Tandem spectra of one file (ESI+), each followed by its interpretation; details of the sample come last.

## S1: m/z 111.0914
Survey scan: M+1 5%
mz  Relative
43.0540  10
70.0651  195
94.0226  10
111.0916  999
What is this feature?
The ion is C6H11N2+. Retention 13.7 min. Energy setting: 50.
Annotated peaks: 43.0540 C3H7+ (loss of C3H4N2) | 70.0651 C4H8N+ (loss of C2H3N) | 111.0916 C6H11N2+ (precursor)

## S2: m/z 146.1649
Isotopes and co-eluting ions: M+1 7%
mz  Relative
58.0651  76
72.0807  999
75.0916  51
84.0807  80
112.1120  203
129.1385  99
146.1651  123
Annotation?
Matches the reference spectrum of spermidine. Formula C7H19N3, ion [M+H]+, structure C(N)CCCNCCCN. (Organic nitrogen compounds > Organonitrogen compounds). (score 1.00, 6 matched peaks). Retention 13.7 min. Energy setting: 50.
Annotated peaks: 58.0651 C3H8N+ (loss of C4H12N2) | 72.0807 C4H10N+ (piece *CCCCN) | 75.0916 C3H11N2+ (loss of C4H9N) | 129.1385 C7H17N2+ (loss of NH3) | 146.1651 C7H20N3+ (precursor)

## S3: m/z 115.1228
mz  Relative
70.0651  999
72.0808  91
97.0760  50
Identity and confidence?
C6H15N2+; most likely C6H14N2 as [M+H]+. No structure assigned. Retention 13.8 min. Energy setting: 50.
Annotated peaks: 70.0651 C4H8N+ (loss of C2H7N) | 72.0808 C4H10N+ (loss of C2H5N)

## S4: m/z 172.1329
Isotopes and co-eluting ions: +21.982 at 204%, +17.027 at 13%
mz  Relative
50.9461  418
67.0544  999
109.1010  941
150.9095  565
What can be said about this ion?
The ion is C9H18NO2+. Retention 13.8 min. Energy setting: 50.
Annotated peaks: 67.0544 C5H7+ | 109.1010 C8H13+ (loss of CH5NO2)

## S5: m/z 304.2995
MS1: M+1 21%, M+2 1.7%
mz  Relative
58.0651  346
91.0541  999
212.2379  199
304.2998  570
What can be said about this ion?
Benzododecinium, CCCCCCCCCCCC[N+](C)(C)Cc1ccccc1 or a close isomer (C21H38N, [M]+). Class: Benzene and substituted derivatives. Retention 13.8 min. Energy setting: 50.
Annotated peaks: 58.0651 C3H8N+ | 91.0541 C7H7+ | 212.2379 C14H30N+ (loss of C7H8) | 304.2998 C21H38N+ (precursor)
Ranked candidates for C21H38N [M]+: Benzododecinium, CCCCCCCCCCCC[N+](C)(C)Cc1ccccc1: 0.97 | not listed: 0.03

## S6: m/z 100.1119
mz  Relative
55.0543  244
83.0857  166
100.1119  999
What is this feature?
The ion is C6H14N+. Retention 13.8 min. Energy setting: 50.
Annotated peaks: 55.0543 C4H7+ (loss of C2H7N) | 83.0857 C6H11+ (loss of NH3) | 100.1119 C6H14N+ (precursor)

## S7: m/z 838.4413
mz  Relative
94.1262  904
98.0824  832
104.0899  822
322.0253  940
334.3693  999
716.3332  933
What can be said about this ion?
No annotation. Retention 13.8 min. Energy setting: 50.

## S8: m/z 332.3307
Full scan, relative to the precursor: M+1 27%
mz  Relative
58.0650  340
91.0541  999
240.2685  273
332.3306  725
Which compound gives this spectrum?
Benzyl-dimethyl-tetradecylammonium, CCCCCCCCCCCCCC[N+](C)(C)Cc1ccccc1 or a close isomer (C23H42N, [M]+). Class: Benzene and substituted derivatives. Retention 13.8 min. Energy setting: 50.
Annotated peaks: 58.0650 C3H8N+ | 91.0541 C7H7+ | 240.2685 C16H34N+ (loss of C7H8) | 332.3306 C23H42N+ (precursor)
Ranked candidates for C23H42N [M]+: Benzyl-dimethyl-tetradecylammonium, CCCCCCCCCCCCCC[N+](C)(C)Cc1ccccc1: 0.97 | not listed: 0.03

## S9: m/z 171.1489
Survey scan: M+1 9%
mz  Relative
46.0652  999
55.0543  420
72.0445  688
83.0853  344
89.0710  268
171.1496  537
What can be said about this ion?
[M+H]+ of C9H18N2O: 3-Cyclohexyl-1,1-dimethylurea, CN(C)C(=O)NC1CCCCC1. Class: Organic carbonic acids and derivatives. Retention 13.8 min. Energy setting: 50.
Annotated peaks: 46.0652 C2H8N+ | 55.0543 C4H7+ | 72.0445 C3H6NO+ (loss of C6H13N) | 83.0853 C6H11+ (piece *C1CCCCC1) | 89.0710 C3H9N2O+ (loss of C6H10) | 171.1496 C9H19N2O+ (precursor)
Ranked candidates for C9H18N2O [M+H]+: 3-Cyclohexyl-1,1-dimethylurea, CN(C)C(=O)NC1CCCCC1: 0.92 | not listed: 0.08

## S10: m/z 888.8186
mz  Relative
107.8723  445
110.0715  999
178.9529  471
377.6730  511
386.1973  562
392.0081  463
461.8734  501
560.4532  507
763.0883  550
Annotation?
Unknown. Retention 13.8 min. Energy setting: 50.

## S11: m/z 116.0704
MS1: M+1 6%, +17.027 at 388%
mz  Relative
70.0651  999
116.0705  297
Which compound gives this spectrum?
The ion is C5H10NO2+. Class: Carboxylic acids and derivatives. Possibly formed in the source. Retention 13.8 min. Energy setting: 50.
Annotated peaks: 70.0651 C4H8N+ (loss of CH2O2) | 116.0705 C5H10NO2+ (precursor)

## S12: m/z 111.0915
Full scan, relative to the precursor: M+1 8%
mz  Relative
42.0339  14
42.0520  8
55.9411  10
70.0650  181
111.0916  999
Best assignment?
The ion is C6H11N2+. Retention 13.8 min. Energy setting: 50.
Annotated peaks: 42.0339 C2H4N+ (loss of C4H7N) | 70.0650 C4H8N+ (loss of C2H3N) | 111.0916 C6H11N2+ (precursor)

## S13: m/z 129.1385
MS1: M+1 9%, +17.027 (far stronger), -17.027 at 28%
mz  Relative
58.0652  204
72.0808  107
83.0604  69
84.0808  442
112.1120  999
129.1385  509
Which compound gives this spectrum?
C7H17N2+; most likely C7H16N2 as [M+H]+. No structure assigned. Class: Organonitrogen compounds. Retention 13.8 min. Energy setting: 50.
Annotated peaks: 58.0652 C3H8N+ (loss of C4H9N) | 72.0808 C4H10N+ (loss of C3H7N) | 84.0808 C5H10N+ (loss of C2H7N) | 112.1120 C7H14N+ (loss of NH3) | 129.1385 C7H17N2+ (precursor)
Ranked candidates for C7H16N2 [M+H]+: 3-pyrrolidin-1-ylpropan-1-amine, NCCCN1CCCC1: 0.12 | not listed: 0.88

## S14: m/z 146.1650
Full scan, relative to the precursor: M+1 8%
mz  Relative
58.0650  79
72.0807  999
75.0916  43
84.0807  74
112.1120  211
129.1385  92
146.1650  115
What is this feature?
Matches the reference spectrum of spermidine. Formula C7H19N3, ion [M+H]+, structure NCCCCNCCCN. Compound class: Organonitrogen compounds. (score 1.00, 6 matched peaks). Retention 13.8 min. Energy setting: 50.
Annotated peaks: 58.0650 C3H8N+ (loss of C4H12N2) | 72.0807 C4H10N+ (piece *CCCCN) | 75.0916 C3H11N2+ (loss of C4H9N) | 129.1385 C7H17N2+ (loss of NH3) | 146.1650 C7H20N3+ (precursor)

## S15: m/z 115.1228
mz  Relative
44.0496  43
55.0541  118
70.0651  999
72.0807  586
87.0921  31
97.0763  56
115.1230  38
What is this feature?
C6H15N2+; most likely C6H14N2 as [M+H]+. No structure assigned. Class: Organonitrogen compounds. Retention 13.8 min. Energy setting: 50.
Annotated peaks: 44.0496 C2H6N+ (loss of C4H9N) | 55.0541 C4H7+ (loss of C2H8N2) | 70.0651 C4H8N+ (loss of C2H7N) | 72.0807 C4H10N+ (loss of C2H5N) | 115.1230 C6H15N2+ (precursor)

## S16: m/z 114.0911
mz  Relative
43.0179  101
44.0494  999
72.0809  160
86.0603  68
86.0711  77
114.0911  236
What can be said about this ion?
The ion is C6H12NO+. Retention 13.9 min. Energy setting: 50.
Annotated peaks: 43.0179 C2H3O+ (loss of C4H9N) | 44.0494 C2H6N+ (loss of C4H6O) | 72.0809 C4H10N+ (loss of C2H2O) | 86.0603 C4H8NO+ (loss of C2H4) | 114.0911 C6H12NO+ (precursor)

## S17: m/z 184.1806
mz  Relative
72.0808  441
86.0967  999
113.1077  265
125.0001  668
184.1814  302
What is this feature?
The ion is C10H22N3+. Retention 13.9 min. Energy setting: 50.
Annotated peaks: 72.0808 C4H10N+ | 86.0967 C5H12N+ (loss of C5H10N2) | 113.1077 C6H13N2+ (loss of C4H9N) | 184.1814 C10H22N3+ (precursor)

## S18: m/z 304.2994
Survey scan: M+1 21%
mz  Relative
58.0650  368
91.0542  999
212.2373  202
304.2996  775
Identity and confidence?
Benzododecinium, CCCCCCCCCCCC[N+](C)(C)Cc1ccccc1 or a close isomer (C21H38N, [M]+). Class: Benzene and substituted derivatives. Retention 13.9 min. Energy setting: 50.
Annotated peaks: 58.0650 C3H8N+ | 91.0542 C7H7+ | 212.2373 C14H30N+ (loss of C7H8) | 304.2996 C21H38N+ (precursor)
Ranked candidates for C21H38N [M]+: Benzododecinium, CCCCCCCCCCCC[N+](C)(C)Cc1ccccc1: 0.97 | not listed: 0.03

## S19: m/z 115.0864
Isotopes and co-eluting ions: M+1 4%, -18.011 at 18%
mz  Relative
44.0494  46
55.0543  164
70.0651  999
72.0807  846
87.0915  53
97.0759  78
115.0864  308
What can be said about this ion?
C5H11N2O+; most likely C5H10N2O as [M+H]+. No structure assigned. Class: Carboxylic acids and derivatives. Retention 13.9 min. Energy setting: 50.
Annotated peaks: 44.0494 C2H6N+ (loss of C3H5NO) | 55.0543 C4H7+ (loss of CH4N2O) | 70.0651 C4H8N+ (loss of CH3NO) | 72.0807 C4H10N+ (loss of HNCO) | 87.0915 C4H11N2+ (loss of CO) | 97.0759 C5H9N2+ (loss of H2O) | 115.0864 C5H11N2O+ (precursor)
Ranked candidates: 3-aminopiperidin-2-one, NC1CCCNC1=O as [M+H]+: 0.46 | Ornithine, NCCCC(N)C(=O)O as [M+H-H2O]+: 0.18 | not listed: 0.36

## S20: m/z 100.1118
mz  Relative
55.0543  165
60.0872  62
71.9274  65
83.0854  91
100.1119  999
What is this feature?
The ion is C6H14N+. Retention 13.9 min. Energy setting: 50.
Annotated peaks: 55.0543 C4H7+ (loss of C2H7N) | 83.0854 C6H11+ (loss of NH3) | 100.1119 C6H14N+ (precursor)

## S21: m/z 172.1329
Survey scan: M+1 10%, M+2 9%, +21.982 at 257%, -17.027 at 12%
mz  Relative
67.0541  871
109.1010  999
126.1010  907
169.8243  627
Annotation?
The ion is C9H18NO2+. Retention 13.9 min. Energy setting: 50.
Annotated peaks: 67.0541 C5H7+ | 109.1010 C8H13+ (loss of CH5NO2)

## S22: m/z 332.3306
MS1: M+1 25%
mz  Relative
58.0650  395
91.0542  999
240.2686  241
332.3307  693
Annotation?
The ion is C23H42N+. Class: Benzene and substituted derivatives. Retention 13.9 min. Energy setting: 50.
Annotated peaks: 58.0650 C3H8N+ | 91.0542 C7H7+ | 240.2686 C16H34N+ (loss of C7H8) | 332.3307 C23H42N+ (precursor)

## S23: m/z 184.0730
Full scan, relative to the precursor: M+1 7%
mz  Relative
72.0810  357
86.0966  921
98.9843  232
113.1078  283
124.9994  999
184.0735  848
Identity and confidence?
[M]+ of C5H15NO4P: Phosphocholine, C[N+](C)(C)CCOP(=O)([O-])O. Retention 13.9 min. Energy setting: 50.
Annotated peaks: 72.0810 C4H10N+ | 86.0966 C5H12N+ (loss of H3PO4) | 98.9843 H4O4P+ (loss of C5H11N) | 124.9994 C2H6O4P+ (loss of C3H9N) | 184.0735 C5H15NO4P+ (precursor)
Ranked candidates for C5H14NO4P [M]+: Phosphocholine, C[N+](C)(C)CCOP(=O)([O-])O: 0.95 | not listed: 0.05

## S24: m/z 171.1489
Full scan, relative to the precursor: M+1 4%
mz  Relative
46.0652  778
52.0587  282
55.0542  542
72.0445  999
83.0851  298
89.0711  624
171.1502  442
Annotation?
[M+H]+ of C9H18N2O: 3-Cyclohexyl-1,1-dimethylurea, CN(C)C(=O)NC1CCCCC1. Class: Organic carbonic acids and derivatives. Retention 13.9 min. Energy setting: 50.
Annotated peaks: 46.0652 C2H8N+ | 55.0542 C4H7+ | 72.0445 C3H6NO+ (loss of C6H13N) | 83.0851 C6H11+ (piece *C1CCCCC1) | 89.0711 C3H9N2O+ (loss of C6H10) | 171.1502 C9H19N2O+ (precursor)
Ranked candidates for C9H18N2O [M+H]+: 3-Cyclohexyl-1,1-dimethylurea, CN(C)C(=O)NC1CCCCC1: 0.92 | not listed: 0.08

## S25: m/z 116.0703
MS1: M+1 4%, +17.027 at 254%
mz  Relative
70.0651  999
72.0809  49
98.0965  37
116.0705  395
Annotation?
[M+H]+ of C5H9NO2: Proline, O=C(O)C1CCCN1. Class: Carboxylic acids and derivatives. Retention 13.9 min. Energy setting: 50.
Annotated peaks: 70.0651 C4H8N+ pyrrolinium (proline/pyrrolidine immonium) | 72.0809 C4H10N+ (loss of CO2) | 116.0705 C5H10NO2+ (precursor)
Ranked candidates for C5H9NO2 [M+H]+: Proline, O=C(O)C1CCCN1: 0.96 | not listed: 0.04

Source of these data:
Organism: Homo sapiens (uninfected)
Mass spectrometer: Thermo Orbitrap Exploris 240
Sample metadata: material: red blood cells; treatment: vehicle (DMSO); health: uninfected; time: 8 h; chromatography: HILIC; Atlantis Premier BEH Z-HILIC (100 x 2.1mm, 1.7um)
Dataset: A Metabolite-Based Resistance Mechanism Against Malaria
